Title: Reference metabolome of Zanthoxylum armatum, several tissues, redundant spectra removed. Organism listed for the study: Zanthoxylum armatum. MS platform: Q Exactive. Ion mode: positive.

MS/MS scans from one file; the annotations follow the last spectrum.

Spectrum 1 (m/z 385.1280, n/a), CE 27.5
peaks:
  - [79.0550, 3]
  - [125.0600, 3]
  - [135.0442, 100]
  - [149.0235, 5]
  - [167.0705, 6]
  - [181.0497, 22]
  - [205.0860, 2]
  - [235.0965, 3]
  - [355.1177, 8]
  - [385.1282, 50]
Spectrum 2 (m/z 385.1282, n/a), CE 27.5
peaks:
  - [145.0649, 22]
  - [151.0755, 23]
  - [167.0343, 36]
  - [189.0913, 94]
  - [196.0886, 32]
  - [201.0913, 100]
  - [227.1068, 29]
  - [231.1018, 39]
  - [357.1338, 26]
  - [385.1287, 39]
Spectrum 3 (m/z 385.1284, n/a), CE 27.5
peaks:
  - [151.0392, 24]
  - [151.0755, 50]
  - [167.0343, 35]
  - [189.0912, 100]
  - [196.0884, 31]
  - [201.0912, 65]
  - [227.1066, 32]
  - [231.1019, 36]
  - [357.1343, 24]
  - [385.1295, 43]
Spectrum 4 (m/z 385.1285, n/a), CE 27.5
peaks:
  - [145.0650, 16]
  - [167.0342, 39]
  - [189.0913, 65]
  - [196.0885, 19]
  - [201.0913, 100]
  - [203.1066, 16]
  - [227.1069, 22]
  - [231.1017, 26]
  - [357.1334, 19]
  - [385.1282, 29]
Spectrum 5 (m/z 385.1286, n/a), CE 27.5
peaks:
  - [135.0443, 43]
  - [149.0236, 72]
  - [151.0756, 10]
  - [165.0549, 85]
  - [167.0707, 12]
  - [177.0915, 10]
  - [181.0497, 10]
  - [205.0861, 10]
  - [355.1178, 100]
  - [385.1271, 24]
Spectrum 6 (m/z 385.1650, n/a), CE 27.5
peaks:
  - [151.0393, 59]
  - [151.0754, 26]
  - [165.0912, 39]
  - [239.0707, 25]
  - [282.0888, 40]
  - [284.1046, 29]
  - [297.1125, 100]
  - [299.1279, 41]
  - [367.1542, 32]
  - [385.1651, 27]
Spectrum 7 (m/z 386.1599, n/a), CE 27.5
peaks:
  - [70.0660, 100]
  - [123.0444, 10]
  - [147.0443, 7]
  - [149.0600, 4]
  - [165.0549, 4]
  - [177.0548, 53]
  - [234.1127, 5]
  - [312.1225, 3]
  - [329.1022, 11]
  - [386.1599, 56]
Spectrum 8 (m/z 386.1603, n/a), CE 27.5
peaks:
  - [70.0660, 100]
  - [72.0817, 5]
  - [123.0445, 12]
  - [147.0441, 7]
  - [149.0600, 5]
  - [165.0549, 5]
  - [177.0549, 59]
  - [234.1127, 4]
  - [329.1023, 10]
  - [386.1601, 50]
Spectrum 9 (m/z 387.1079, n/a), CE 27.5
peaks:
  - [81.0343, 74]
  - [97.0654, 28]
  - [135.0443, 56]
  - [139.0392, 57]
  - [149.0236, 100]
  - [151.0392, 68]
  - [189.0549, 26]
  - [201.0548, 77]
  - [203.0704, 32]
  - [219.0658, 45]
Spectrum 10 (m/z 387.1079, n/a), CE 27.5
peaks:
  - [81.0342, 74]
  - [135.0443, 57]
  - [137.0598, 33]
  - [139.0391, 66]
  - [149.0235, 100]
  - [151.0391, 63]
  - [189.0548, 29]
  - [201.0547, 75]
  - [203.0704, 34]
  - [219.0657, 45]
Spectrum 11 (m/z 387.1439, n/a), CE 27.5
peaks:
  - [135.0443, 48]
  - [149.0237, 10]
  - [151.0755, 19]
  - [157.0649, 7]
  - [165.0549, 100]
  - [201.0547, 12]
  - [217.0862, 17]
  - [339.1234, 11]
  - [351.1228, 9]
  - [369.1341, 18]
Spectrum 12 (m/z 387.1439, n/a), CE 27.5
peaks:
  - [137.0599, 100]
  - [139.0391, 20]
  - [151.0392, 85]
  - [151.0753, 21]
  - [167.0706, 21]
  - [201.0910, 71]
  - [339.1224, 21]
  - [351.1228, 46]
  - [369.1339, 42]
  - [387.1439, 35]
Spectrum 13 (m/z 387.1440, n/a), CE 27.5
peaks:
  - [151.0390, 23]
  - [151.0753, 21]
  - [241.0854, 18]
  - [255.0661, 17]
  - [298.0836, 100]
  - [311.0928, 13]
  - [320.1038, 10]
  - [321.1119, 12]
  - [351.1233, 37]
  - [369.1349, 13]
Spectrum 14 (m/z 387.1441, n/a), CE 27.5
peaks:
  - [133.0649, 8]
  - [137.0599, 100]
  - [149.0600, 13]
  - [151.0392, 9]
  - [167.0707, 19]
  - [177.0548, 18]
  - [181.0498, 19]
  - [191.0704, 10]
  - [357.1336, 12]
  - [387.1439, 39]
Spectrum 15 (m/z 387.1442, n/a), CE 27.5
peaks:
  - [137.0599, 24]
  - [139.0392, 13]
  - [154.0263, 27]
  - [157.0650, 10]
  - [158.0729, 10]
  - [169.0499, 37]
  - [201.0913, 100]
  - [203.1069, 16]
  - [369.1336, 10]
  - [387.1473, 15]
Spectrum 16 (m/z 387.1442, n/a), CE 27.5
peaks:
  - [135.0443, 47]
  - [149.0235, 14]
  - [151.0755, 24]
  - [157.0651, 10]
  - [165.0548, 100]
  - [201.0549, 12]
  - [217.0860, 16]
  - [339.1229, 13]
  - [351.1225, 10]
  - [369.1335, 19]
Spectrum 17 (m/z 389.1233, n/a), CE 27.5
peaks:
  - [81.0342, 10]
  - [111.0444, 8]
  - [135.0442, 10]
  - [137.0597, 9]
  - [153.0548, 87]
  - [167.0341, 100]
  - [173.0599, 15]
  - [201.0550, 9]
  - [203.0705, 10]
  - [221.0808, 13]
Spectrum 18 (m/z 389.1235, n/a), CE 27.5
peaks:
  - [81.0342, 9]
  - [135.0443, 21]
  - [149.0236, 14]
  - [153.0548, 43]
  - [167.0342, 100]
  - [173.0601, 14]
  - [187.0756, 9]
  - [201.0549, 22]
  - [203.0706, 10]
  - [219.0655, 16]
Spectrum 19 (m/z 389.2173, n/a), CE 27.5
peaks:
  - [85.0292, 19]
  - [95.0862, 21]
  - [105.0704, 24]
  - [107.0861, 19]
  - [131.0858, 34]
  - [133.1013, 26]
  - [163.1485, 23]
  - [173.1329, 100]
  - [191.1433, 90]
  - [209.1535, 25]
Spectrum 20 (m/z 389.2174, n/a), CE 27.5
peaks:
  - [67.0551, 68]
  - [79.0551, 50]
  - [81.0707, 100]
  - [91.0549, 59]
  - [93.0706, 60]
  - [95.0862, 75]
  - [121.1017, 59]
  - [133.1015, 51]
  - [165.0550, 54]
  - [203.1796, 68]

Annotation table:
1 (385.1280): Ion formula C21H21O7+; adduct and structure open.
Peaks: 385.1282: C21H21O7+ (precursor); 355.1177: C20H19O6+ (CH2O lost); 181.0497: C9H9O4+; 167.0705: C9H11O3+; 149.0235: C8H5O3+; 135.0442: C8H7O2+
2 (385.1282): Ion formula C21H21O7+; adduct and structure open.
Peaks: 385.1287: C21H21O7+ (precursor); 357.1338: C20H21O6+ (CO lost); 231.1018: C14H15O3+; 227.1068: C15H15O2+; 201.0913: C13H13O2+; 196.0886: C14H12O+•; 189.0913: C12H13O2+; 167.0343: C8H7O4+; 151.0755: C9H11O2+; 145.0649: C10H9O+
3 (385.1284): Ion formula C21H21O7+; adduct and structure open.
Peaks: 385.1295: C21H21O7+ (precursor); 357.1343: C20H21O6+ (CO lost); 231.1019: C14H15O3+; 227.1066: C15H15O2+; 201.0912: C13H13O2+; 196.0884: C14H12O+•; 189.0912: C12H13O2+; 167.0343: C8H7O4+; 151.0755: C9H11O2+; 151.0392: C8H7O3+
4 (385.1285): Ion formula C21H21O7+; adduct and structure open.
Peaks: 385.1282: C21H21O7+ (precursor); 357.1334: C20H21O6+ (CO lost); 231.1017: C14H15O3+; 227.1069: C15H15O2+; 203.1066: C13H15O2+; 201.0913: C13H13O2+; 196.0885: C14H12O+•; 189.0913: C12H13O2+; 167.0342: C8H7O4+; 145.0650: C10H9O+
5 (385.1286): Ion formula C21H21O7+; adduct and structure open.
Peaks: 385.1271: C21H21O7+ (precursor); 355.1178: C20H19O6+ (CH2O lost); 205.0861: C12H13O3+; 181.0497: C9H9O4+; 177.0915: C11H13O2+; 167.0707: C9H11O3+; 165.0549: C9H9O3+; 151.0756: C9H11O2+; 149.0236: C8H5O3+; 135.0443: C8H7O2+
6 (385.1650): Ion formula C22H25O6+; adduct and structure open.
Peaks: 385.1651: C22H25O6+ (precursor); 367.1542: C22H23O5+ (H2O lost); 299.1279: C18H19O4+ (C4H6O2 lost); 297.1125: C18H17O4+ (C4H8O2 lost); 284.1046: C17H16O4+•; 282.0888: C17H14O4+•; 239.0707: C15H11O3+; 165.0912: C10H13O2+; 151.0754: C9H11O2+; 151.0393: C8H7O3+
7 (386.1599): No confident match or formula.
8 (386.1603): No confident match or formula.
9 (387.1079): Likely formula C20H18O8 ([M+H]+, ion C20H19O8+).
Possible structures for C20H18O8 [M+H]+ (probability): c1cc2c(cc1OC1OCC3C(Oc4ccc5c(c4)OCO5)OCC13)OCO2: 6%; OC12COC(c3ccc4c(c3)OCO4)C1COC2Oc1ccc2c(c1)OCO2: 4%; not listed: 90%
Peaks: 219.0658: C12H11O4+; 203.0704: C12H11O3+; 201.0548: C12H9O3+; 189.0549: C11H9O3+; 151.0392: C8H7O3+; 149.0236: C8H5O3+; 139.0392: C7H7O3+; 135.0443: C8H7O2+; 97.0654: C6H9O+; 81.0343: C5H5O+
10 (387.1079): Likely formula C20H18O8 ([M+H]+, ion C20H19O8+).
Possible structures for C20H18O8 [M+H]+ (probability): c1cc2c(cc1OC1OCC3C(Oc4ccc5c(c4)OCO5)OCC13)OCO2: 6%; OC12COC(c3ccc4c(c3)OCO4)C1COC2Oc1ccc2c(c1)OCO2: 4%; not listed: 90%
Peaks: 219.0657: C12H11O4+; 203.0704: C12H11O3+; 201.0547: C12H9O3+; 189.0548: C11H9O3+; 151.0391: C8H7O3+; 149.0235: C8H5O3+; 139.0391: C7H7O3+; 137.0598: C8H9O2+; 135.0443: C8H7O2+; 81.0342: C5H5O+
11 (387.1439): Likely formula C21H22O7 ([M+H]+, ion C21H23O7+). Likely class: Furanoid lignans.
Possible structures for C21H22O7 [M+H]+ (probability): Magnolone, COc1ccc(C(=O)C2COC(c3ccc4c(c3)OCO4)C2CO)cc1OC: 21%; not listed: 79%
Peaks: 369.1341: C21H21O6+ (H2O lost); 351.1228: C21H19O5+ (2 H2O lost); 339.1234: C20H19O5+ (CH4O2 lost); 217.0862: C13H13O3+; 201.0547: C12H9O3+; 165.0549: C9H9O3+; 157.0649: C11H9O+; 151.0755: C9H11O2+; 149.0237: C8H5O3+; 135.0443: C8H7O2+
12 (387.1439): Ion formula C21H23O7+; adduct and structure open. Likely class: Furanoid lignans.
Peaks: 387.1439: C21H23O7+ (precursor); 369.1339: C21H21O6+ (H2O lost); 351.1228: C21H19O5+ (2 H2O lost); 339.1224: C20H19O5+ (CH4O2 lost); 201.0910: C13H13O2+; 167.0706: C9H11O3+; 151.0753: C9H11O2+; 151.0392: C8H7O3+; 139.0391: C7H7O3+; 137.0599: C8H9O2+
13 (387.1440): Likely formula C21H22O7 ([M+H]+, ion C21H23O7+).
Possible structures for C21H22O7 [M+H]+ (probability): COc1ccc(C2OCC3C(c4cc(O)c5c(c4)OCO5)OCC23)cc1OC (in silico): 11%; COc1ccc(C2OCC3C(c4cc5c(cc4O)OCO5)OCC23)cc1OC (in silico): 6%; COc1ccc(C2OCC3C(c4ccc5c(c4O)OCO5)OCC23)cc1OC (in silico): 3%; not listed: 80%
Peaks: 369.1349: C21H21O6+ (H2O lost); 351.1233: C21H19O5+ (2 H2O lost); 321.1119: C20H17O4+ (CH6O3 lost); 311.0928: C18H15O5+ (C3H8O2 lost); 298.0836: C17H14O5+•; 255.0661: C15H11O4+; 151.0753: C9H11O2+; 151.0390: C8H7O3+
14 (387.1441): Ion formula C21H23O7+; adduct and structure open.
Peaks: 387.1439: C21H23O7+ (precursor); 357.1336: C20H21O6+ (CH2O lost); 191.0704: C11H11O3+; 181.0498: C9H9O4+; 177.0548: C10H9O3+; 167.0707: C9H11O3+; 151.0392: C8H7O3+; 149.0600: C9H9O2+; 137.0599: C8H9O2+; 133.0649: C9H9O+
15 (387.1442): Ion formula C21H23O7+; adduct and structure open.
Peaks: 387.1473: C21H23O7+ (precursor); 369.1336: C21H21O6+ (H2O lost); 203.1069: C13H15O2+; 201.0913: C13H13O2+; 169.0499: C8H9O4+; 158.0729: C11H10O+•; 157.0650: C11H9O+; 154.0263: C7H6O4+•; 139.0392: C7H7O3+; 137.0599: C8H9O2+
16 (387.1442): Likely formula C21H22O7 ([M+H]+, ion C21H23O7+). Likely class: Furanoid lignans.
Possible structures for C21H22O7 [M+H]+ (probability): Magnolone, COc1ccc(C(=O)C2COC(c3ccc4c(c3)OCO4)C2CO)cc1OC: 21%; not listed: 79%
Peaks: 369.1335: C21H21O6+ (H2O lost); 351.1225: C21H19O5+ (2 H2O lost); 339.1229: C20H19O5+ (CH4O2 lost); 217.0860: C13H13O3+; 201.0549: C12H9O3+; 165.0548: C9H9O3+; 157.0651: C11H9O+; 151.0755: C9H11O2+; 149.0235: C8H5O3+; 135.0443: C8H7O2+
17 (389.1233): Likely formula C20H20O8 ([M+H]+, ion C20H21O8+). Likely class: Furanoid lignans.
Peaks: 221.0808: C12H13O4+; 203.0705: C12H11O3+; 201.0550: C12H9O3+; 173.0599: C11H9O2+; 167.0341: C8H7O4+; 153.0548: C8H9O3+; 137.0597: C8H9O2+; 135.0442: C8H7O2+; 111.0444: C6H7O2+; 81.0342: C5H5O+
18 (389.1235): Ion formula C20H21O8+; adduct and structure open. Likely class: Furanoid lignans.
Peaks: 219.0655: C12H11O4+; 203.0706: C12H11O3+; 201.0549: C12H9O3+; 187.0756: C12H11O2+; 173.0601: C11H9O2+; 167.0342: C8H7O4+; 153.0548: C8H9O3+; 149.0236: C8H5O3+; 135.0443: C8H7O2+; 81.0342: C5H5O+
19 (389.2173): Likely formula C19H32O8 ([M+H]+, ion C19H33O8+).
Peaks: 209.1535: C13H21O2+; 191.1433: C13H19O+; 173.1329: C13H17+; 163.1485: C12H19+; 133.1013: C10H13+; 131.0858: C10H11+; 107.0861: C8H11+; 105.0704: C8H9+; 95.0862: C7H11+; 85.0292: C4H5O2+
20 (389.2174): Likely formula C19H32O8 ([M+H]+, ion C19H33O8+).
Peaks: 203.1796: C15H23+; 165.0550: C9H9O3+; 133.1015: C10H13+; 121.1017: C9H13+; 95.0862: C7H11+; 93.0706: C7H9+; 91.0549: C7H7+; 81.0707: C6H9+; 79.0551: C6H7+; 67.0551: C5H7+
